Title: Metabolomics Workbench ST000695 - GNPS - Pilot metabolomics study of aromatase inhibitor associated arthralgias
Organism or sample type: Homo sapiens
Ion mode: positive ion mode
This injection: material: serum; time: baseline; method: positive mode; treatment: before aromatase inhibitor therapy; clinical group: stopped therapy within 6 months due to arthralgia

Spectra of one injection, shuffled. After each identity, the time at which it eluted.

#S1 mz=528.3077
59.063 10
62.065 1
119.084 2
135.120 2
145.097 3
231.165 2
279.245 3
356.313 1
361.260 3
387.288 45 C25H39O3+ (C2H8NO4P lost)
415.207 2
433.362 3
467.259 1
493.373 4
510.307 15
511.275 2
511.407 5
528.303 100 C27H47NO7P+ (precursor)
Result: LPE 22:5, C27H46NO7P, [M+H]+; lysophosphatidylethanolamine by its class-specific fragments. Eluted at 1.6 min.

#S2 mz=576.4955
137.131 4
161.134 3
173.134 3
279.230 29 C18H31O2+
305.239 3
415.360 3
439.369 3
449.347 3
467.426 3
475.386 4
496.414 4 C33H54NO2+ (C3H12O2 lost)
523.440 3
523.466 5
531.267 5
541.460 15 C36H61O3+ (H2O + NH3 lost)
559.285 5
559.471 100 C36H63O4+ (NH3 lost)
576.494 59 C36H66NO4+ (precursor)
Result: C36H66NO4+; most likely C36H62O4 as [M+NH4]+. No structure assigned. Confidence 0.93. Eluted at 4.4 min.

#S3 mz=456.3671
71.087 2
111.118 3
127.075 4 C7H11O2+
149.132 2
289.288 2
315.304 17 C23H39+ (C3H11NO5 lost)
317.320 6 C23H41+ (C3H9NO5 lost)
333.314 37 C23H41O+ (C3H9NO4 lost)
335.329 6 C23H43O+ (C3H7NO4 lost)
343.299 3
351.325 54 C23H43O2+ (C3H7NO3 lost)
361.309 16 C24H41O2+ (C2H9NO3 lost)
377.340 3
379.320 8 C24H43O3+ (C2H7NO2 lost)
395.352 7 C25H47O3+ (CH3NO2 lost)
421.329 6 C26H45O4+ (H2O + NH3 lost)
439.341 100 C26H47O5+ (NH3 lost)
456.366 39 C26H50NO5+ (precursor)
Result: C26H50NO5+; most likely C26H46O5 as [M+NH4]+. No structure assigned. Confidence 0.99. Eluted at 4.1 min.
Chance of each structure for C26H46O5 [M+NH4]+: CCCCCCCCCCCCCCCCCC=C1CC(CO)(COC(C)=O)OC1=O, p=0.46; other, p=0.54

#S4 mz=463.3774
125.059 6 C7H9O2+
127.041 3
137.058 3
165.091 3 C10H13O2+
167.069 9 C9H11O3+
177.088 4
179.070 4 C10H11O3+
203.106 3 C13H15O2+
319.341 4
337.344 8
385.343 3
399.366 3
403.357 20 C27H47O2+ (C2H4O2 lost)
417.374 6 C28H49O2+ (CH2O2 lost)
427.355 7 C29H47O2+ (2 H2O lost)
428.359 21
445.367 28 C29H49O3+ (H2O lost)
463.376 100 C29H51O4+ (precursor)
Result: Ion formula C29H51O4+; adduct and structure open. Another ion of the same compound would help confirm this. Confidence 0.91. Eluted at 5.0 min.

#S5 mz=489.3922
131.086 4 C10H11+
137.097 4 C9H13O+
149.096 4 C10H13O+
163.078 2
165.091 5 C10H13O2+
177.091 16 C11H13O2+
191.144 5 C13H19O+
233.153 2
303.233 2
317.249 2
345.281 2
359.293 3 C24H39O2+ (C7H14O2 lost)
373.310 3 C25H41O2+ (C6H12O2 lost)
383.368 3 C28H47+ (C3H6O4 lost)
401.376 3 C28H49O+ (C3H4O3 lost)
411.358 3
429.372 76 C29H49O2+ (C2H4O2 lost)
489.394 100 C31H53O4+ (precursor)
Result: Ion formula C31H53O4+; adduct and structure open. Confidence 0.98. Eluted at 5.8 min.

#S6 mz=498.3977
89.061 10 C4H9O2+
100.113 2
133.087 9 C6H13O3+
177.111 4 C8H17O4+
195.036 2
221.136 3
283.170 1
283.187 1
327.202 55 C14H31O8+ (C11H25N lost)
372.980 10
390.976 12
417.375 3
445.335 7
481.377 25 C25H53O8+ (NH3 lost)
498.403 100 C25H56NO8+ (precursor)
Result: C25H56NO8+; most likely C25H52O8 as [M+NH4]+. No structure assigned. Confidence 0.94. Eluted at 1.4 min.
Chance of each structure for C25H52O8 [M+NH4]+: CCCCCCCCCCCOCCOCCOCCOCCOCCOCCOCCO, p=0.30; CCCCCCCCCC(C)OCCOCCOCCOCCOCCOCCOCCO (in silico), p=0.06; other, p=0.64

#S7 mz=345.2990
57.071 5 C4H9+
71.087 5 C5H11+
81.071 4
83.087 2
85.103 5
95.085 4 C7H11+
97.101 3
109.100 3
123.116 3
195.041 3
253.252 26 C17H33O+ (C3H8O3 lost)
271.266 11
327.289 100 C20H39O3+ (H2O lost)
328.081 21
345.301 21 C20H41O4+ (precursor)
Result: Ion formula C20H41O4+; adduct and structure open. Confidence 1.00. Eluted at 3.2 min.

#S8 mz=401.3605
67.057 8
81.071 6
109.101 81 C8H13+
127.112 13 C8H15O+
147.119 2
157.100 3
159.119 2
177.126 4 C12H17O+
239.237 8 C16H31O+ (C8H18O3 lost)
271.199 3
289.067 7
311.295 3
312.297 7
341.022 2
341.088 3
365.340 59 C24H45O2+ (2 H2O lost)
383.353 100 C24H47O3+ (H2O lost)
384.337 3
Result: C24H49O4+; most likely C24H48O4 as [M+H]+. No structure assigned. Confidence 0.98. Eluted at 3.8 min.

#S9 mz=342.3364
57.073 7
71.087 8
139.109 5
149.133 8 C11H17+ (C10H27NO2 lost)
157.124 5
163.149 5 C12H19+ (C9H25NO2 lost)
167.141 7
171.138 6 C10H19O2+ (C11H25N lost)
181.158 5 C12H21O+ (C9H23NO lost)
185.153 7 C11H21O2+ (C10H23N lost)
195.178 6
213.184 7 C13H25O2+ (C8H19N lost)
227.204 7
241.217 12 C15H29O2+ (C6H15N lost)
255.233 7 C16H31O2+ (C5H13N lost)
307.299 15 C21H39O+ (H2O + NH3 lost)
325.310 100 C21H41O2+ (NH3 lost)
342.337 36 C21H44NO2+ (precursor)
Result: Ion formula C21H44NO2+; adduct and structure open. Confidence 0.97. Eluted at 4.2 min.

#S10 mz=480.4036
139.075 6 C8H11O2+
177.092 4
193.086 3
289.291 6 C21H37+ (C8H17NO4 lost)
307.299 8 C21H39O+ (C8H15NO3 lost)
403.357 5 C27H47O2+ (C2H7NO2 lost)
417.371 5 C28H49O2+ (CH5NO2 lost)
427.354 6 C29H47O2+ (2 H2O + NH3 lost)
445.368 100 C29H49O3+ (H2O + NH3 lost)
463.377 34 C29H51O4+ (NH3 lost)
480.401 13 C29H54NO4+ (precursor)
Result: Tentative composition C29H54NO4+. Confidence 0.82. Eluted at 5.1 min.

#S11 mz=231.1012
115.053 6
128.059 6
141.068 9
142.076 4
152.062 14 C12H8+•
153.069 14 C12H9+ (C2H6O3 lost)
154.078 10 C12H10+•
155.049 5 C11H7O+ (C3H8O2 lost)
155.084 8
158.074 6
169.066 9 C12H9O+ (C2H6O2 lost)
170.072 29 C12H10O+•
185.096 100 C13H13O+ (CH2O2 lost)
231.105 20
Result: C14H15O3+; most likely C14H14O3 as [M+H]+. No structure assigned. Confidence 0.98. Eluted at 0.4 min.

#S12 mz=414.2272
95.049 3
107.086 5 C8H11+
119.086 87 C9H11+
129.054 4 C6H9O3+
133.064 7 C9H9O+
135.081 19 C9H11O+
157.101 3
159.116 2
171.116 2
199.112 3
207.101 4
217.121 4
247.135 4
263.128 44 C15H19O4+ (C9H13NO lost)
397.202 100 C24H29O5+ (NH3 lost)
414.228 29 C24H32NO5+ (precursor)
Result: Ion formula C24H32NO5+; adduct and structure open. Confidence 0.99. Eluted at 1.0 min.

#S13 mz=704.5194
125.003 1
184.073 36 C5H15NO4P+
185.077 3
575.486 2
575.511 5
687.487 1
704.520 100 C38H75NO8P+ (precursor)
Result: PC 30:1, C38H74NO8P, [M+H]+; phosphatidylcholine by its class-specific fragments. Eluted at 5.8 min.

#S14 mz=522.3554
86.098 1
104.109 8
125.001 2 C2H6O4P+
184.074 39
258.111 1
339.290 2 C21H39O3+ (C5H14NO4P lost)
504.346 13 C26H51NO6P+ (H2O lost)
520.676 1
522.356 100 C26H53NO7P+ (precursor)
Result: Ion formula C26H53NO7P+; adduct and structure open. Confidence 1.00. Eluted at 1.8 min.

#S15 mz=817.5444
179.107 9 C11H15O2+
184.073 1
219.175 51 C15H23O+
235.170 3 C15H23O2+
632.333 2 C36H46N3O7+ (C12H27N lost)
688.399 5 C40H54N3O7+ (C8H19N lost)
744.457 15 C44H62N3O7+ (C4H11N lost)
759.566 7
800.524 2 C48H70N3O7+ (NH3 lost)
817.548 100 C48H73N4O7+ (precursor)
Result: Ion formula C48H73N4O7+; adduct and structure open. Likely class: Benzene and substituted derivatives. Confidence 0.94. Eluted at 5.9 min.
Chance of each structure for C48H69N3O7 [M+NH4]+: CC(C)(C)c1cc(Cn2c(=O)n(Cc3cc(C(C)(C)C)c(O)c(C(C)(C)C)c3)c(=O)n(Cc3cc(C(C)(C)C)c(O)c(C(C)(C)CO)c3)c2=O)cc(C(C)(C)C)c1O (in silico), p=0.08; CC(C)(C)c1cc(Cn2c(=O)n(Cc3cc(C(C)(C)C)c(O)c(C(C)(C)C)c3)c(=O)n(Cc3cc(C(C)(C)C)c(O)c(C(C)(C)C)c3O)c2=O)cc(C(C)(C)C)c1O (in silico), p=0.06; other, p=0.86

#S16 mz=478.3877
112.075 2 C6H10NO+
136.075 1
140.071 5 C7H10NO2+
150.091 1
164.070 4 C9H10NO2+
176.070 4 C10H10NO2+
195.037 4
196.038 1
414.372 7 C28H48NO+ (CH2O2 + H2O lost)
424.358 3 C29H46NO+ (3 H2O lost)
442.367 16 C29H48NO2+ (2 H2O lost)
460.380 37 C29H50NO3+ (H2O lost)
478.389 100 C29H52NO4+ (precursor)
Result: Ion formula C29H52NO4+; adduct and structure open. Confidence 0.99. Eluted at 3.4 min.

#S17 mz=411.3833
57.072 4
67.058 10
69.073 3
81.068 5
109.102 83 C8H13+
113.133 3
127.111 21 C8H15O+
149.024 19
150.028 7
195.031 12
217.014 3
217.020 13
232.987 8
351.256 5
393.371 5 C26H49O2+ (H2O lost)
394.235 5
411.380 100 C26H51O3+ (precursor)
Result: Ion formula C26H51O3+; adduct and structure open. Likely class: Fatty Acyls. Confidence 0.98. Eluted at 4.7 min.

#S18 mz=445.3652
137.060 7 C8H9O2+
151.075 4 C9H11O2+
165.091 4 C10H13O2+
177.091 3 C11H13O2+
193.122 2 C12H17O2+
207.138 3 C13H19O2+
249.186 3 C16H25O2+ (C13H24O lost)
277.219 3
319.258 3
329.291 2
385.347 15 C27H45O+ (C2H4O2 lost)
399.361 13 C28H47O+ (CH2O2 lost)
403.358 13 C27H47O2+ (C2H2O lost)
417.372 26 C28H49O2+ (CO lost)
427.359 14 C29H47O2+ (H2O lost)
428.306 4
428.378 2
445.367 100 C29H49O3+ (precursor)
Result: Ion formula C29H49O3+; adduct and structure open. Confidence 0.97. Eluted at 5.0 min.
Chance of each structure for C29H48O3 [M+H]+: CC(=O)Oc1cc(C)c2c(c1)CCC(C)(CCCC(C)CCCC(C)CCCC(C)C)O2, p=0.17; CC(=CCC1=C(C)C(=O)C2(C)OC2(C)C1=O)CCCC(C)CCCC(C)CCCC(C)C, p=0.05; Cc1c(C)c2c(c(C)c1O)CC(=O)C(C)(CCCC(C)CCCC(C)CCCC(C)C)O2, p=0.03; other, p=0.75

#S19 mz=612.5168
185.117 3
263.236 3
279.232 24 C18H31O2+
281.246 3
297.242 10 C18H33O3+
315.255 11 C21H33NO+•
317.269 3
375.362 5 C26H47O+
391.357 11 C26H47O2+
405.372 13 C27H49O2+
417.341 4
421.373 3
435.345 16
541.462 7 C36H61O3+ (H9NO3 lost)
559.471 43 C36H63O4+ (2 H2O + NH3 lost)
577.483 100 C36H65O5+ (H2O + NH3 lost)
595.492 64 C36H67O6+ (NH3 lost)
612.523 18 C36H70NO6+ (precursor)
Result: C36H70NO6+; most likely C36H66O6 as [M+NH4]+. No structure assigned. Confidence 0.86. Eluted at 2.5 min.
